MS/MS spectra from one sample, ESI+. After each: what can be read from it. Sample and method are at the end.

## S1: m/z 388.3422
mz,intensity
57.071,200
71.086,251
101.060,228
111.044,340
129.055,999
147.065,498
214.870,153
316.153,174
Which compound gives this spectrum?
Best structure, with high confidence: Di(2-ethylhexyl) adipate, CCCCC(CC)COC(=O)CCCCC(=O)OCC(CC)CCCC (C22H42O4, [M+NH4]+). Class: Fatty Acyls. Confidence 0.92. Observed at 1.0 min. CE 30.
Fragment ions: 57.071: C4H9+ (*CCCC) | 71.086: C5H11+ | 101.060: C5H9O2+ | 111.044: C6H7O2+ | 129.055: C6H9O3+ | 147.065: C6H11O4+
Candidates for C22H42O4 [M+NH4]+, with the chance of each: Di(2-ethylhexyl) adipate, CCCCC(CC)COC(=O)CCCCC(=O)OCC(CC)CCCC (0.92) | none of these (0.08)

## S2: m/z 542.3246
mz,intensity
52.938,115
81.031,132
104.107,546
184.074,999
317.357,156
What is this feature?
Lipid: LPC 20:5 (C28H48NO7P, [M+H]+). The chain is known only by its carbons and double bonds. Observed at 1.0 min. CE 30.
Fragment ions: 104.107: C5H14NO+ | 184.074: C5H15NO4P+

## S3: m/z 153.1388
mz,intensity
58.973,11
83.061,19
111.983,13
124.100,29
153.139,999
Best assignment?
Composition C9H17N2+; not identified further. Confidence 0.92. Observed at 1.0 min. CE 30.
Fragment ions: 83.061: C4H7N2+ | 153.139: C9H17N2+ precursor

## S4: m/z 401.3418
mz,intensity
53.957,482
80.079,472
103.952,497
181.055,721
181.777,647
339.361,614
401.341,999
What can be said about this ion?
No annotation. Observed at 1.0 min. CE 30.

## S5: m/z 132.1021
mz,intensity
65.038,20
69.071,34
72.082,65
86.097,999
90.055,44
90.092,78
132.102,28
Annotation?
Ion C6H14NO2+, likely [M+H]+ of C6H13NO2; structure open. Class: Carboxylic acids and derivatives. Confidence 0.99. Observed at 1.1 min. CE 30.
Fragment ions: 72.082: C4H10N+ | 86.097: C5H12N+ | 90.055: C3H8NO2+ | 90.092: C4H12NO+ | 132.102: C6H14NO2+ precursor
Candidates for C6H13NO2 [M+H]+, with the chance of each: Leucine, CC(C)CC(N)C(=O)O (0.27) | Isoleucine, CCC(C)C(N)C(=O)O (0.15) | none of these (0.58)

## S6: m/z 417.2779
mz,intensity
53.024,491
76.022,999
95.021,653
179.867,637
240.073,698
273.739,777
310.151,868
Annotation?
Unassigned. Observed at 1.2 min. CE 30.

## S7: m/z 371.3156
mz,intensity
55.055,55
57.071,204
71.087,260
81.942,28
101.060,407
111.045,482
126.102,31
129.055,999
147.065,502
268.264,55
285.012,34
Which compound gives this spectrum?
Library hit: Di(2-ethylhexyl) adipate; C22H42O4; [M+H]+; CCCCC(CC)COC(=O)CCCCC(=O)OCC(CC)CCCC. Compound class: Lipids and lipid-like molecules > Fatty Acyls. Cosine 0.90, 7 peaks. Observed at 1.2 min. CE 30.
Fragment ions: 55.055: C4H7+ | 57.071: C4H9+ (*CCCC) | 71.087: C5H11+ | 101.060: C5H9O2+ | 111.045: C6H7O2+ | 129.055: C6H9O3+ | 147.065: C6H11O4+

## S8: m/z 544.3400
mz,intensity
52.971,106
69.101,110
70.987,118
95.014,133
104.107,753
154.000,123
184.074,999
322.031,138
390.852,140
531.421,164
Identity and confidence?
Level 3: LPC 20:4 | C28H50NO7P | [M+H]+. The chain is known only by its carbons and double bonds. Observed at 1.3 min. CE 30.
Fragment ions: 95.014: C5H3O2+ | 104.107: C5H14NO+ | 184.074: C5H15NO4P+

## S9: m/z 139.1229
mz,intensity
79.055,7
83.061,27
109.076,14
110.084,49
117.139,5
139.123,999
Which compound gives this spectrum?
Ion C8H15N2+, likely [M+H]+ of C8H14N2; structure open. Confidence 0.81. Observed at 1.3 min. CE 30.
Fragment ions: 79.055: C6H7+ | 83.061: C4H7N2+ | 109.076: C6H9N2+ | 139.123: C8H15N2+ precursor

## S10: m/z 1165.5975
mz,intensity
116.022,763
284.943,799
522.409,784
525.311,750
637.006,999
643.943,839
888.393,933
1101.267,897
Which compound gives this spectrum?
Unknown. Observed at 1.3 min. CE 30.

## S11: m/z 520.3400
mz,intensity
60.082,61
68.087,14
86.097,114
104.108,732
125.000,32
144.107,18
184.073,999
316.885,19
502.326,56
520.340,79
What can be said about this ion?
[M+H]+ of LPC 18:2, C26H50NO7P (rule-based lipid annotation). Observed at 1.3 min. CE 30.
Fragment ions: 60.082: C3H10N+ | 86.097: C5H12N+ | 104.108: C5H14NO+ | 184.073: C5H15NO4P+ | 520.340: C26H51NO7P+ precursor

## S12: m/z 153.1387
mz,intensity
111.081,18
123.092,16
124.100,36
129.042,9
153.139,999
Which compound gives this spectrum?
Composition C9H17N2+; not identified further. Confidence 0.99. Observed at 1.3 min. CE 30.
Fragment ions: 123.092: C7H11N2+ | 153.139: C9H17N2+ precursor

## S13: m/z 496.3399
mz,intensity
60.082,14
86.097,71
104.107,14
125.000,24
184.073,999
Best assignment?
Composition C24H51NO7P+; not identified further. Class: Glycerophospholipids. Confidence 1.00. Observed at 1.3 min. CE 30.
Fragment ions: 86.097: C5H12N+ | 184.073: C9H12O4+•

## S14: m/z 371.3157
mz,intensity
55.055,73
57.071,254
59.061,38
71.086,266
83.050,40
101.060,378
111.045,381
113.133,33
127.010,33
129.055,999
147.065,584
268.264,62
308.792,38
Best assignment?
Level 2: Di(2-ethylhexyl) adipate | C22H42O4 | [M+H]+ | C(C)C(CCCC)COC(=O)CCCCC(=O)OCC(CC)CCCC. Compound class: Lipids and lipid-like molecules > Fatty Acyls. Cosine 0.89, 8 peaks. Observed at 1.4 min. CE 30.
Fragment ions: 55.055: C4H7+ | 57.071: C4H9+ (*CCCC) | 71.086: C5H11+ | 83.050: C5H7O+ | 101.060: C5H9O2+ | 111.045: C6H7O2+ | 129.055: C6H9O3+ | 147.065: C6H11O4+

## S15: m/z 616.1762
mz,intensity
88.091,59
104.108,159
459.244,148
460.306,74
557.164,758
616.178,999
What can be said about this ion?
Not annotated. Observed at 1.4 min. CE 30.

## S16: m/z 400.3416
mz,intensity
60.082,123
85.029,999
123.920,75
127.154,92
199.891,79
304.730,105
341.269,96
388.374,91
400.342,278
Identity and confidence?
Level 3: CAR 16:0 | C23H45NO4 | [M+H]+. Observed at 1.4 min. CE 30.
Fragment ions: 60.082: C3H10N+ | 85.029: C4H5O2+ | 400.342: C23H46NO4+ precursor

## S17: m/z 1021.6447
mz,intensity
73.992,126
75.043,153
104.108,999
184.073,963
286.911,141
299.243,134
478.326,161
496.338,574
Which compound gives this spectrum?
Not annotated. Observed at 1.4 min. CE 30.

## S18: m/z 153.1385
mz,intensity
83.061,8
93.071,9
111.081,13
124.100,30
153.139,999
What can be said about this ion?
Composition C9H17N2+; not identified further. Confidence 0.95. Observed at 1.5 min. CE 30.
Fragment ions: 83.061: C4H7N2+ | 93.071: C7H9+ | 153.139: C9H17N2+ precursor

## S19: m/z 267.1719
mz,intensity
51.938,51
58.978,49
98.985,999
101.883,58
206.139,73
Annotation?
Composition C12H28O4P+; not identified further. Class: Organic phosphoric acids and derivatives. Confidence 1.00. Observed at 1.5 min. CE 30.
Fragment ions: 98.985: H4O4P+
Candidates for C12H27O4P [M+H]+, with the chance of each: Tributyl phosphate, CCCCOP(=O)(OCCCC)OCCCC (0.34) | Triisobutyl phosphate, CC(C)COP(=O)(OCC(C)C)OCC(C)C (0.07) | none of these (0.59)

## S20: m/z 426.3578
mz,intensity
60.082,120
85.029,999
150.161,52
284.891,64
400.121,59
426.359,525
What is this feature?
Composition C25H48NO4+; not identified further. Class: Fatty Acyls. Confidence 0.92. Observed at 1.5 min. CE 30.
Fragment ions: 60.082: C3H10N+ | 85.029: C4H5O2+ | 426.359: C25H48NO4+ precursor

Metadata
Sample origin: Homo sapiens
Acquired on: Thermo Q Exactive Orbitrap
Study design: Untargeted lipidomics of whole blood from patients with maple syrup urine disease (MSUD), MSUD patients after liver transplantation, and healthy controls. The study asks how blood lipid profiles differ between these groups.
This injection: extract: methanol; clinical group: healthy control; material: whole blood; method: reversed-phase C18, positive mode; disease state: Healthy control
Data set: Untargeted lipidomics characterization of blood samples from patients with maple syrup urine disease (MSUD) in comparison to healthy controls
